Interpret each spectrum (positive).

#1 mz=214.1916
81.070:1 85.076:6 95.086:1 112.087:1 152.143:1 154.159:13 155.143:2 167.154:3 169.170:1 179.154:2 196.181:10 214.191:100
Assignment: Ion formula C11H24N3O+; adduct and structure open. Estimated probability 0.98. Retention time: 313 s.
Assigned peaks: m/z 81.070 C6H9+; m/z 85.076 C4H9N2+; m/z 95.086 C7H11+; m/z 112.087 C5H10N3+; m/z 152.143 C10H18N+; m/z 154.159 C10H20N+; m/z 155.143 C10H19O+; m/z 167.154 C10H19N2+; m/z 169.170 C10H21N2+; m/z 179.154 C11H19N2+; m/z 196.181 C11H22N3+; m/z 214.191 C11H24N3O+ (precursor)

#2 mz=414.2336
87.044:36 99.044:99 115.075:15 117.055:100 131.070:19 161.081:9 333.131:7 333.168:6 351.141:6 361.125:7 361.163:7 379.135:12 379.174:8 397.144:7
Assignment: Likely formula C17H32O10 ([M+NH4]+, ion C17H36NO10+). Likely class: Carboxylic acids and derivatives. Estimated probability 0.93. Retention time: 327 s.
Assigned peaks: m/z 87.044 C4H7O2+; m/z 99.044 C5H7O2+; m/z 115.075 C6H11O2+; m/z 117.055 C5H9O3+; m/z 131.070 C6H11O3+; m/z 161.081 C7H13O4+
Chance of each structure for C17H32O10 [M+NH4]+: COC(=O)CCOCCOCCOCCOCCOCCOCCC(=O)O, p=0.22; COC(=O)CCOCCOCCOCCOCCOCCOCC(=O)OC, p=0.10; none of these, p=0.68

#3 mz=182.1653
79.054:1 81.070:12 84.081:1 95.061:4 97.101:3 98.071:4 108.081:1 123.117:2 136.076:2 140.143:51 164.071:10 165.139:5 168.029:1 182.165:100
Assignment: Ion formula C10H20N3+; adduct and structure open. Estimated probability 1.00. Retention time: 331 s.
Assigned peaks: m/z 81.070 C6H9+; m/z 95.061 C5H7N2+; m/z 97.101 C7H13+; m/z 98.071 C4H8N3+; m/z 140.143 C9H18N+; m/z 165.139 C10H17N2+; m/z 182.165 C10H20N3+ (precursor)

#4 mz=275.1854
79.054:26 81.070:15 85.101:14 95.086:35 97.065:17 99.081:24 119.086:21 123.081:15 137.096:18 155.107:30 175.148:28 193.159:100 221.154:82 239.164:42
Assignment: Likely formula C14H26O5 ([M+H]+, ion C14H27O5+). Estimated probability 0.99. Retention time: 360 s.
Assigned peaks: m/z 79.054 C6H7+; m/z 81.070 C6H9+; m/z 85.101 C6H13+; m/z 95.086 C7H11+; m/z 97.065 C6H9O+; m/z 99.081 C6H11O+; m/z 119.086 C9H11+; m/z 123.081 C8H11O+; m/z 137.096 C9H13O+; m/z 155.107 C9H15O2+; m/z 175.148 C13H19+; m/z 193.159 C13H21O+; m/z 221.154 C14H21O2+; m/z 239.164 C14H23O3+

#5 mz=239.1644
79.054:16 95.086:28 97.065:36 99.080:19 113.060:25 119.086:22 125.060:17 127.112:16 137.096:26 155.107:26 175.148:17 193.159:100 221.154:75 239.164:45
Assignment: Level 3: related to the [M+H-H2O]+ ion of 5-(6-Methyl-6-hydroxyheptyl)furan-2(5H)-one, CC(C)(O)CCCCCC1C=CC(=O)O1, with +C2H4O (+44.0262 Da). Ion formula C14H23O3+. The formula is firmer than the structure. Possibly an in-source product of scan 4. Retention time: 358 s.
Assigned peaks: m/z 79.054 C6H7+; m/z 95.086 C7H11+; m/z 97.065 C6H9O+; m/z 99.080 C6H11O+; m/z 113.060 C6H9O2+; m/z 119.086 C9H11+; m/z 125.060 C7H9O2+; m/z 127.112 C8H15O+; m/z 137.096 C9H13O+; m/z 155.107 C9H15O2+; m/z 193.159 C13H21O+; m/z 221.154 C14H21O2+; m/z 239.164 C14H23O3+ (precursor)

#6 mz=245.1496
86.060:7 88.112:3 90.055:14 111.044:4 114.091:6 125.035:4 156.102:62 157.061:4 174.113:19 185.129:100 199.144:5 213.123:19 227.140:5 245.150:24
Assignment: Likely formula C11H20N2O4 ([M+H]+, ion C11H21N2O4+). Estimated probability 0.98. Retention time: 310 s.
Assigned peaks: m/z 86.060 C4H8NO+; m/z 90.055 C3H8NO2+; m/z 111.044 C6H7O2+; m/z 114.091 C6H12NO+; m/z 125.035 C5H5N2O2+; m/z 156.102 C8H14NO2+; m/z 157.061 C6H9N2O3+; m/z 174.113 C8H16NO3+; m/z 185.129 C9H17N2O2+; m/z 199.144 C10H19N2O2+; m/z 213.123 C10H17N2O3+; m/z 227.140 C11H19N2O3+; m/z 245.150 C11H21N2O4+ (precursor)

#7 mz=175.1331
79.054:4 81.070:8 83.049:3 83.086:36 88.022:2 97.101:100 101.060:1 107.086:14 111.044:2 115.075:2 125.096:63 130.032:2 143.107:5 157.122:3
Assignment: Likely formula C9H18O3 ([M+H]+, ion C9H19O3+). Estimated probability 0.98. Retention time: 370 s.
Assigned peaks: m/z 79.054 C6H7+; m/z 81.070 C6H9+; m/z 83.086 C6H11+; m/z 97.101 C7H13+; m/z 107.086 C8H11+; m/z 125.096 C8H13O+; m/z 143.107 C8H15O2+
Chance of each structure for C9H18O3 [M+H]+: Methyl 8-hydroxyoctanoate, COC(=O)CCCCCCCO, p=0.43; CCCCCC(O)CC(=O)OC, p=0.03; none of these, p=0.54

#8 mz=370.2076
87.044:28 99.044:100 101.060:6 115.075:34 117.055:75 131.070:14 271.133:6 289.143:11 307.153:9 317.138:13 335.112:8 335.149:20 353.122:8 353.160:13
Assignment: Likely formula C15H28O9 ([M+NH4]+, ion C15H32NO9+). Estimated probability 0.96. Retention time: 313 s.
Assigned peaks: m/z 87.044 C4H7O2+; m/z 99.044 C5H7O2+; m/z 101.060 C5H9O2+; m/z 115.075 C6H11O2+; m/z 117.055 C5H9O3+; m/z 131.070 C6H11O3+
Chance of each structure for C15H28O9 [M+NH4]+: COC(=O)CCOCCOCCOCCOCCOCCC(=O)O, p=0.09; COC(=O)CCOCCOCCOCCOCCOCC(=O)OC, p=0.04; none of these, p=0.87

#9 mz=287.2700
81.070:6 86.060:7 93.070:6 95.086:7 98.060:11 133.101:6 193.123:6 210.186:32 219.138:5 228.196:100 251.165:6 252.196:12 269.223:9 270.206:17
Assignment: Ion formula C16H35N2O2+; adduct and structure open. Estimated probability 0.99. Retention time: 356 s.
Assigned peaks: m/z 81.070 C6H9+; m/z 86.060 C4H8NO+; m/z 93.070 C7H9+; m/z 95.086 C7H11+; m/z 98.060 C5H8NO+; m/z 133.101 C10H13+; m/z 210.186 C13H24NO+; m/z 228.196 C13H26NO2+

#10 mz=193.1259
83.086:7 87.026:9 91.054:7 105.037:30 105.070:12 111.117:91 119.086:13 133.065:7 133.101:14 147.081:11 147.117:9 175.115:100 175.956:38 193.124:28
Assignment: Likely formula C9H20O2S ([M+H]+, ion C9H21O2S+). Estimated probability 0.94. Retention time: 318 s.
Assigned peaks: m/z 83.086 C6H11+; m/z 87.026 C4H7S+; m/z 105.037 C4H9OS+; m/z 111.117 C8H15+; m/z 175.115 C9H19OS+; m/z 193.124 C9H21O2S+ (precursor)
Chance of each structure for C9H20O2S [M+H]+: CCCCCC(O)CC[S+](C)[O-] (in silico), p=0.12; none of these, p=0.88

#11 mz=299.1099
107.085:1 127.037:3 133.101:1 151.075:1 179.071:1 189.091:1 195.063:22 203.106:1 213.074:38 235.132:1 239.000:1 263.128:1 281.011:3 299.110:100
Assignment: Likely formula C12H20O7 ([M+Na]+, ion C12H20NaO7+). Estimated probability 0.97. Retention time: 298 s.
Assigned peaks: m/z 127.037 C4H8NaO3+; m/z 195.063 C8H12NaO4+; m/z 213.074 C8H14NaO5+; m/z 299.110 C12H20NaO7+ (precursor)
Chance of each structure for C12H20O7 [M+Na]+: 3R-[3R-(3R-Hydroxybutyryloxy)-butyryloxy)buteric acid, CC(O)CC(=O)OC(C)CC(=O)OC(C)CC(=O)O, p=0.49; none of these, p=0.51

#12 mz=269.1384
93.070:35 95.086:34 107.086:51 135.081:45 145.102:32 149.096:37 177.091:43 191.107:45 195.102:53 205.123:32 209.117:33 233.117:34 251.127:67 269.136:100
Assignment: Not annotated. Retention time: 376 s.

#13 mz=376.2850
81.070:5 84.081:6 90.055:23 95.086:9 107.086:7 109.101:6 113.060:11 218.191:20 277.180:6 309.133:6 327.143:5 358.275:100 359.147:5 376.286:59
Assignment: Ion formula C23H38NO3+; adduct and structure open. Estimated probability 0.98. Retention time: 360 s.
Assigned peaks: m/z 81.070 C6H9+; m/z 84.081 C5H10N+; m/z 90.055 C3H8NO2+; m/z 95.086 C7H11+; m/z 107.086 C8H11+; m/z 109.101 C8H13+; m/z 113.060 C6H9O2+; m/z 218.191 C15H24N+; m/z 277.180 C17H25O3+; m/z 358.275 C23H36NO2+; m/z 376.286 C23H38NO3+ (precursor)

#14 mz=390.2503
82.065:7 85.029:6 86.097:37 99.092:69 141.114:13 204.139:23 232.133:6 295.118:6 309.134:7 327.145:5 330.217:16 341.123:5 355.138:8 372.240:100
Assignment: Likely formula C20H31N5O3 ([M+H]+, ion C20H32N5O3+). Likely class: Carboxylic acids and derivatives. Estimated probability 0.96. Retention time: 336 s.
Assigned peaks: m/z 82.065 C5H8N+; m/z 85.029 C4H5O2+; m/z 86.097 C5H12N+; m/z 99.092 C5H11N2+; m/z 141.114 C6H13N4+; m/z 204.139 C13H18NO+; m/z 232.133 C14H18NO2+; m/z 330.217 C19H28N3O2+; m/z 372.240 C20H30N5O2+
Chance of each structure for C20H31N5O3 [M+H]+: Bacithrocin A 1, CC(C)CC(=O)NC(Cc1ccccc1)C(=O)NC(C=O)CCCNC(=N)N, p=0.20; CC(C)CC(NC(=O)Cc1ccccc1)C(=O)NC(C=O)CCCN=C(N)N, p=0.13; none of these, p=0.67

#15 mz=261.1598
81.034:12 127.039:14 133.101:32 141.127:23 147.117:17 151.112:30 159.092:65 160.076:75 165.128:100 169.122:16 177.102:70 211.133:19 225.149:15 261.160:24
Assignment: Ion formula C15H21N2O2+; adduct and structure open. Estimated probability 1.00. Retention time: 363 s.
Assigned peaks: m/z 81.034 C5H5O+; m/z 133.101 C10H13+; m/z 141.127 C9H17O+; m/z 147.117 C11H15+; m/z 151.112 C10H15O+; m/z 159.092 C10H11N2+; m/z 160.076 C10H10NO+; m/z 165.128 C11H17O+; m/z 169.122 C10H17O2+; m/z 177.102 C10H13N2O+; m/z 261.160 C15H21N2O2+ (precursor)

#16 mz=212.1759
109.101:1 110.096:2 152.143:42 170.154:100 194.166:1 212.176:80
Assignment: Likely formula C11H21N3O ([M+H]+, ion C11H22N3O+). Estimated probability 0.82. Retention time: 329 s.
Assigned peaks: m/z 152.143 C10H18N+; m/z 170.154 C10H20NO+; m/z 212.176 C11H22N3O+ (precursor)

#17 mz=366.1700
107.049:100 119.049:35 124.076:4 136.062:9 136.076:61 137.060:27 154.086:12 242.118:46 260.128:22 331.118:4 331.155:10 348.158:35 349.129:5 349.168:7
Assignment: Ion formula C22H24NO4+; adduct and structure open. Estimated probability 1.00. Retention time: 289 s.
Assigned peaks: m/z 107.049 C7H7O+; m/z 119.049 C8H7O+; m/z 124.076 C7H10NO+; m/z 136.076 C8H10NO+; m/z 137.060 C8H9O2+; m/z 154.086 C8H12NO2+; m/z 242.118 C15H16NO2+; m/z 260.128 C15H18NO3+

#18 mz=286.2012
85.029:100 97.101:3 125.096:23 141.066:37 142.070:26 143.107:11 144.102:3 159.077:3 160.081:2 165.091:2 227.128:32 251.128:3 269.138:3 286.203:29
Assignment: CAR 8:1, C15H27NO4, [M+H]+; acylcarnitine by its class-specific fragments. Retention time: 340 s.
Assigned peaks: m/z 85.029 C4H5O2+; m/z 125.096 C8H13O+; m/z 143.107 C8H15O2+; m/z 227.128 C12H19O4+; m/z 286.203 C15H28NO4+ (precursor)

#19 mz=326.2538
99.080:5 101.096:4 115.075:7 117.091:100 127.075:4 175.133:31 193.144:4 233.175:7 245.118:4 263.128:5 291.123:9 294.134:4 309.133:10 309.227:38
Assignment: Likely formula C15H32O6 ([M+NH4]+, ion C15H36NO6+). Likely class: Organooxygen compounds. Estimated probability 0.99. Retention time: 329 s.
Assigned peaks: m/z 99.080 C6H11O+; m/z 115.075 C6H11O2+; m/z 117.091 C6H13O2+; m/z 127.075 C7H11O2+; m/z 175.133 C9H19O3+; m/z 233.175 C12H25O4+; m/z 309.227 C15H33O6+

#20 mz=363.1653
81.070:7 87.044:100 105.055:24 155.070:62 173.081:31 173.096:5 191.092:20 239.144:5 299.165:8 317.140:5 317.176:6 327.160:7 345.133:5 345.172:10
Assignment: Likely formula C16H26O9 ([M+H]+, ion C16H27O9+). Likely class: Carboxylic acids and derivatives. Estimated probability 0.97. Retention time: 373 s.
Assigned peaks: m/z 81.070 C6H9+; m/z 87.044 C4H7O2+; m/z 105.055 C4H9O3+; m/z 155.070 C8H11O3+; m/z 173.081 C8H13O4+; m/z 173.096 C12H13O+; m/z 191.092 C8H15O5+
Chance of each structure for C16H26O9 [M+H]+: CC(O)CC(=O)OC(C)CC(=O)OC(C)CC(=O)OC(C)CC(=O)O, p=0.50; none of these, p=0.50

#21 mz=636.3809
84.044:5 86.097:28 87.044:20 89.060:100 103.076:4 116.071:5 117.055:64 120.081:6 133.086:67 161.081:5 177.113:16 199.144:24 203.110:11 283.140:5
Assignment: Ion formula C27H58NO15+; adduct and structure open. Likely class: Carboxylic acids and derivatives. Estimated probability 0.98. Retention time: 316 s.
Assigned peaks: m/z 87.044 C4H7O2+; m/z 89.060 C4H9O2+; m/z 103.076 C5H11O2+; m/z 117.055 C5H9O3+; m/z 133.086 C6H13O3+; m/z 161.081 C7H13O4+; m/z 177.113 C8H17O4+; m/z 283.140 C11H23O8+

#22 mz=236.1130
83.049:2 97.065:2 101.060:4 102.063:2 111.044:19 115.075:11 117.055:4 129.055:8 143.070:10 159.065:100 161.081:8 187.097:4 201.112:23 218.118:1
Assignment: Likely formula C9H14O6 ([M+NH4]+, ion C9H18NO6+). Estimated probability 0.99. Retention time: 299 s.
Assigned peaks: m/z 111.044 C6H7O2+; m/z 115.075 C6H11O2+; m/z 117.055 C5H9O3+; m/z 129.055 C6H9O3+; m/z 143.070 C7H11O3+; m/z 159.065 C7H11O4+; m/z 161.081 C7H13O4+
Chance of each structure for C9H14O6 [M+NH4]+: triacetin, CC(=O)OCC(COC(C)=O)OC(C)=O, p=0.24; 1,1-diacetyloxypropan-2-yl acetate, CC(=O)OC(C)C(OC(C)=O)OC(C)=O, p=0.09; 6-(acetyloxymethoxy)-6-oxohexanoic acid, CC(=O)OCOC(=O)CCCCC(=O)O, p=0.09; 3,3-diacetyloxypropyl acetate, CC(=O)OCCC(OC(C)=O)OC(C)=O, p=0.05; none of these, p=0.53

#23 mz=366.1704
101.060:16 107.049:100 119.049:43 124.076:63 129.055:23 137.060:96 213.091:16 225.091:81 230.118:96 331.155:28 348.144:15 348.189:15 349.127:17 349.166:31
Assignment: Ion formula C22H24NO4+; adduct and structure open. Estimated probability 0.98. Retention time: 323 s.
Assigned peaks: m/z 101.060 C5H9O2+; m/z 107.049 C7H7O+; m/z 119.049 C8H7O+; m/z 124.076 C7H10NO+; m/z 129.055 C6H9O3+; m/z 137.060 C8H9O2+; m/z 213.091 C14H13O2+; m/z 225.091 C15H13O2+; m/z 230.118 C14H16NO2+

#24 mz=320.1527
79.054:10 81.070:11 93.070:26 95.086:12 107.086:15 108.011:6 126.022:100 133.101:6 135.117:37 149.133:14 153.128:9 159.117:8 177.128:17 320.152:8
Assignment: Ion formula C14H26NO5S+; adduct and structure open. Estimated probability 0.98. Retention time: 373 s.
Assigned peaks: m/z 79.054 C6H7+; m/z 81.070 C6H9+; m/z 93.070 C7H9+; m/z 95.086 C7H11+; m/z 107.086 C8H11+; m/z 108.011 C2H6NO2S+; m/z 126.022 C2H8NO3S+; m/z 133.101 C10H13+; m/z 135.117 C10H15+; m/z 149.133 C11H17+; m/z 153.128 C10H17O+; m/z 159.117 C12H15+; m/z 177.128 C12H17O+; m/z 320.152 C14H26NO5S+ (precursor)

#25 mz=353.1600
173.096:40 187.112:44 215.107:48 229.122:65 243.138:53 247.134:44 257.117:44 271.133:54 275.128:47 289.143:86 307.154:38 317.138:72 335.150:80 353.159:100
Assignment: Likely formula C18H24O7 ([M+H]+, ion C18H25O7+). Estimated probability 0.94. Retention time: 324 s.
Assigned peaks: m/z 173.096 C12H13O+; m/z 187.112 C13H15O+; m/z 215.107 C14H15O2+; m/z 229.122 C15H17O2+; m/z 243.138 C16H19O2+; m/z 247.134 C15H19O3+; m/z 257.117 C16H17O3+; m/z 271.133 C17H19O3+; m/z 275.128 C16H19O4+; m/z 289.143 C17H21O4+; m/z 307.154 C17H23O5+; m/z 317.138 C18H21O5+; m/z 335.150 C18H23O6+; m/z 353.159 C18H25O7+ (precursor)

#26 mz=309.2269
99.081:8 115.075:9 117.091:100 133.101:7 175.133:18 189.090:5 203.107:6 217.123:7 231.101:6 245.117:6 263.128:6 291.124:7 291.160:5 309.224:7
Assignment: Likely formula C15H32O6 ([M+H]+, ion C15H33O6+). Estimated probability 0.98. Retention time: 330 s.
Assigned peaks: m/z 99.081 C6H11O+; m/z 115.075 C6H11O2+; m/z 117.091 C6H13O2+; m/z 133.101 C10H13+; m/z 175.133 C9H19O3+; m/z 309.224 C15H33O6+ (precursor)

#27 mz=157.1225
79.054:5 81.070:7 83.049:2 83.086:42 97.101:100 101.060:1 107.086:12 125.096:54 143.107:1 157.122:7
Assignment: Ion formula C9H17O2+; adduct and structure open. Estimated probability 1.00. Retention time: 370 s.
Assigned peaks: m/z 79.054 C6H7+; m/z 81.070 C6H9+; m/z 83.086 C6H11+; m/z 97.101 C7H13+; m/z 107.086 C8H11+; m/z 125.096 C8H13O+; m/z 157.122 C9H17O2+ (precursor)

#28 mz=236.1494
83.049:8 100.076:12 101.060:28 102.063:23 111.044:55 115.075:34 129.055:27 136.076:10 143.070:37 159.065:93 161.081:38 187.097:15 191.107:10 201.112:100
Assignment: Likely formula C10H18O5 ([M+NH4]+, ion C10H22NO5+). Estimated probability 0.97. Retention time: 303 s.
Assigned peaks: m/z 83.049 C5H7O+; m/z 101.060 C5H9O2+; m/z 111.044 C6H7O2+; m/z 115.075 C6H11O2+; m/z 129.055 C6H9O3+; m/z 143.070 C7H11O3+; m/z 159.065 C7H11O4+; m/z 161.081 C7H13O4+; m/z 187.097 C9H15O4+; m/z 201.112 C10H17O4+
Chance of each structure for C10H18O5 [M+NH4]+: 6-O-(3-hydroxypropyl) 1-O-methyl hexanedioate, COC(=O)CCCCC(=O)OCCCO, p=0.08; 7-(3-hydroxypropoxy)-7-oxoheptanoic acid, O=C(O)CCCCCC(=O)OCCCO (in silico), p=0.05; none of these, p=0.87

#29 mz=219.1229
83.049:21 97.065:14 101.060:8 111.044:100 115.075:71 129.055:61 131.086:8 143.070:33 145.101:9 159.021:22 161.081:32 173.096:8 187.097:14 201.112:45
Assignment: Likely formula C10H18O5 ([M+H]+, ion C10H19O5+). Estimated probability 0.97. Retention time: 303 s.
Assigned peaks: m/z 83.049 C5H7O+; m/z 97.065 C6H9O+; m/z 101.060 C5H9O2+; m/z 111.044 C6H7O2+; m/z 115.075 C6H11O2+; m/z 129.055 C6H9O3+; m/z 143.070 C7H11O3+; m/z 161.081 C7H13O4+; m/z 187.097 C9H15O4+; m/z 201.112 C10H17O4+
Chance of each structure for C10H18O5 [M+H]+: 6-O-(3-hydroxypropyl) 1-O-methyl hexanedioate, COC(=O)CCCCC(=O)OCCCO, p=0.13; 7-(3-hydroxypropoxy)-7-oxoheptanoic acid, O=C(O)CCCCCC(=O)OCCCO (in silico), p=0.10; 7-(2-methoxyethoxy)-7-oxoheptanoic acid, COCCOC(=O)CCCCCC(=O)O, p=0.04; none of these, p=0.73

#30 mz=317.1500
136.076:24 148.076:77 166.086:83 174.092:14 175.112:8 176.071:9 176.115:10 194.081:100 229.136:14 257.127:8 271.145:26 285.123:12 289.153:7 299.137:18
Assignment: Ion formula C17H21N2O4+; adduct and structure open. Estimated probability 0.99. Retention time: 351 s.
Assigned peaks: m/z 136.076 C8H10NO+; m/z 148.076 C9H10NO+; m/z 166.086 C9H12NO2+; m/z 174.092 C11H12NO+; m/z 175.112 C12H15O+; m/z 176.071 C10H10NO2+; m/z 194.081 C10H12NO3+; m/z 285.123 C16H17N2O3+

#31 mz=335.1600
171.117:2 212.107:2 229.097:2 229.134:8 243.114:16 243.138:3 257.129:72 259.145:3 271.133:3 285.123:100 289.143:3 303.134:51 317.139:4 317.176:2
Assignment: Likely formula C17H22N2O5 ([M+H]+, ion C17H23N2O5+). Estimated probability 0.92. Retention time: 353 s.
Assigned peaks: m/z 229.134 C14H17N2O+; m/z 257.129 C15H17N2O2+; m/z 285.123 C16H17N2O3+; m/z 303.134 C16H19N2O4+

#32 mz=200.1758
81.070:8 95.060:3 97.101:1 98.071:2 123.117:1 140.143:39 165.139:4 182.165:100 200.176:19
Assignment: Ion formula C10H22N3O+; adduct and structure open. Estimated probability 1.00. Retention time: 331 s.
Assigned peaks: m/z 81.070 C6H9+; m/z 140.143 C9H18N+; m/z 165.139 C10H17N2+; m/z 182.165 C10H20N3+; m/z 200.176 C10H22N3O+ (precursor)

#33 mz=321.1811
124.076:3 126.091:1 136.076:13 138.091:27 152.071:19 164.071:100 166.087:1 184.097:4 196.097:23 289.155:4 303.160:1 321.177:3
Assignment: Formula only (level 4): C17H24N2O4, [M+H]+. Retention time: 352 s.
Assigned peaks: m/z 136.076 C8H10NO+; m/z 138.091 C8H12NO+; m/z 152.071 C8H10NO2+; m/z 164.071 C9H10NO2+; m/z 184.097 C9H14NO3+; m/z 196.097 C10H14NO3+; m/z 289.155 C16H21N2O3+

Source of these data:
Source given for the study: environmental samples
Instrument: Q Exactive
Sample: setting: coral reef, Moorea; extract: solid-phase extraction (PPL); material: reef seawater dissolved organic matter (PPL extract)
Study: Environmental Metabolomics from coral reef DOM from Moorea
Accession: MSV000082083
